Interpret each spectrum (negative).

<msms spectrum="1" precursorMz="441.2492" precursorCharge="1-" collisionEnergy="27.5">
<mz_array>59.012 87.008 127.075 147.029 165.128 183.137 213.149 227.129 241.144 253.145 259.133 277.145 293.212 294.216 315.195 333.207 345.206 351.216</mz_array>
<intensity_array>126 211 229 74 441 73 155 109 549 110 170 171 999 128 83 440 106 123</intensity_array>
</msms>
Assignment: C23H37O8-; most likely C23H38O8 as [M-H]-. No structure assigned. Confidence 0.97.
Annotated peaks: m/z 227.129 C12H19O4-; m/z 241.144 C13H21O4-; m/z 253.145 C14H21O4- loss of C9H16O4; m/z 277.145 C16H21O4- loss of C7H16O4; m/z 293.212 C18H29O3- loss of C5H8O5; m/z 333.207 C20H29O4- loss of C3H8O4

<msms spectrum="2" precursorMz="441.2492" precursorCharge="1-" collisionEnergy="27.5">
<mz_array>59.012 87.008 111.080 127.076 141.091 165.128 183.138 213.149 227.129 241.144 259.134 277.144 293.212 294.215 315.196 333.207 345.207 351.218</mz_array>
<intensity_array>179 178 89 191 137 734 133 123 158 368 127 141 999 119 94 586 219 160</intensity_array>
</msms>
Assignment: C23H37O8-; most likely C23H38O8 as [M-H]-. No structure assigned. Confidence 0.97.
Annotated peaks: m/z 141.091 C8H13O2-; m/z 213.149 C12H21O3-; m/z 227.129 C12H19O4-; m/z 241.144 C13H21O4-; m/z 293.212 C18H29O3- loss of C5H8O5; m/z 315.196 C20H27O3- loss of C3H10O5; m/z 333.207 C20H29O4- loss of C3H8O4; m/z 345.207 C21H29O4- loss of C2H8O4; m/z 351.218 C20H31O5- loss of C3H6O3

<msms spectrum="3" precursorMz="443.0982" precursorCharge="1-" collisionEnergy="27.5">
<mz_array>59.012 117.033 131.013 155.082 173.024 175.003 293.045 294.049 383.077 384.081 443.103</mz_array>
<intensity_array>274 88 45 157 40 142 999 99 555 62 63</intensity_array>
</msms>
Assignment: Composition C22H19O10-; not identified further. Confidence 0.93.
Annotated peaks: m/z 293.045 C17H9O5- loss of C5H10O5; m/z 383.077 C20H15O8- loss of C2H4O2; m/z 443.103 precursor

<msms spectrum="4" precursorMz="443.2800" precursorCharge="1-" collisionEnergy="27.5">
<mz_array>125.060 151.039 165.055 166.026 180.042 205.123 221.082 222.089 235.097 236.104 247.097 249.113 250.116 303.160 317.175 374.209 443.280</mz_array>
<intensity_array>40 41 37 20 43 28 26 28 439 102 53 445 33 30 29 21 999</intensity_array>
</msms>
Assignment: Composition C27H39O5-; not identified further. Confidence 1.00.
Annotated peaks: m/z 205.123 C13H17O2-; m/z 221.082 C12H13O4-; m/z 235.097 C13H15O4-; m/z 249.113 C14H17O4- loss of C13H22O; m/z 303.160 C18H23O4- loss of C9H16O; m/z 443.280 precursor

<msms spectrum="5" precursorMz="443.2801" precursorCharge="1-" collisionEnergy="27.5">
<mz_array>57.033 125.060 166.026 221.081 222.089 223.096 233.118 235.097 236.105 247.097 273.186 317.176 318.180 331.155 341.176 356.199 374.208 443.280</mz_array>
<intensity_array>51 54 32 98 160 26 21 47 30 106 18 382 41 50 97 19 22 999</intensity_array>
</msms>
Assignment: Composition C27H39O5-; not identified further. Confidence 1.00.
Annotated peaks: m/z 222.089 C12H14O4-•; m/z 233.118 C14H17O3-; m/z 247.097 C14H15O4- loss of C13H24O; m/z 273.186 C18H25O2- loss of C9H14O3; m/z 317.176 C19H25O4- loss of C8H14O; m/z 331.155 C19H23O5- loss of C8H16; m/z 341.176 C21H25O4- loss of C6H14O; m/z 443.280 precursor

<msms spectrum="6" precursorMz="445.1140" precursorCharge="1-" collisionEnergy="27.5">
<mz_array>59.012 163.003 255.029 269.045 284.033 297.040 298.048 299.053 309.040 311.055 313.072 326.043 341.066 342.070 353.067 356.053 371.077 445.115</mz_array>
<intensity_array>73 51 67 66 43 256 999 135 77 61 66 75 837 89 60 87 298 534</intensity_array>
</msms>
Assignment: Composition C22H21O10-; not identified further. Confidence 1.00.
Annotated peaks: m/z 269.045 C15H9O5- loss of C7H12O5; m/z 297.040 C16H9O6- loss of C6H12O4; m/z 298.048 C16H10O6-•; m/z 309.040 C17H9O6- loss of C5H12O4; m/z 313.072 C17H13O6- loss of C5H8O4; m/z 353.067 C19H13O7- loss of C3H8O3; m/z 371.077 C19H15O8- loss of C3H6O2; m/z 445.115 precursor

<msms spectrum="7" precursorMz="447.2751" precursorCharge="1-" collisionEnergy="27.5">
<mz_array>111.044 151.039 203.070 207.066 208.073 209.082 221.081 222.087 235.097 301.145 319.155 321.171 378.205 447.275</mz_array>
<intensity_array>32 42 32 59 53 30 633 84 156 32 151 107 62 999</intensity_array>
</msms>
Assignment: C26H39O6-; most likely C26H40O6 as [M-H]-. No structure assigned. Likely class: Prenol lipids. Confidence 0.97.
Annotated peaks: m/z 151.039 C8H7O3-; m/z 207.066 C11H11O4-; m/z 209.082 C11H13O4-; m/z 221.081 C12H13O4-; m/z 235.097 C13H15O4-; m/z 301.145 C18H21O4- loss of C8H18O2; m/z 319.155 C18H23O5- loss of C8H16O; m/z 321.171 C18H25O5- loss of C8H14O; m/z 447.275 precursor
Structure candidates for C26H40O6 [M-H]-, most likely first: CC(C)=CCC1(C)C(=O)C(C(=O)C(C)C)=C(O)C(CC2C(C(C)(C)O)CCC2(C)O)=C1O (in silico) 0.16; something else 0.84

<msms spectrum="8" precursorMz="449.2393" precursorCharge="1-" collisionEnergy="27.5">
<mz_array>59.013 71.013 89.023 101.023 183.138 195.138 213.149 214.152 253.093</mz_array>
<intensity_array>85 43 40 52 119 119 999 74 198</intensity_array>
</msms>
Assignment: Composition C21H37O10-; not identified further. Likely class: Glycerolipids. Confidence 0.93.
Annotated peaks: m/z 213.149 C12H21O3-; m/z 253.093 C9H17O8- loss of C12H20O2

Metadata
Species named by the depositors: Passiflora edulis
Acquired on: Q Exactive
Project: Reference metabolome of Passiflora edulis, several tissues, redundant spectra removed
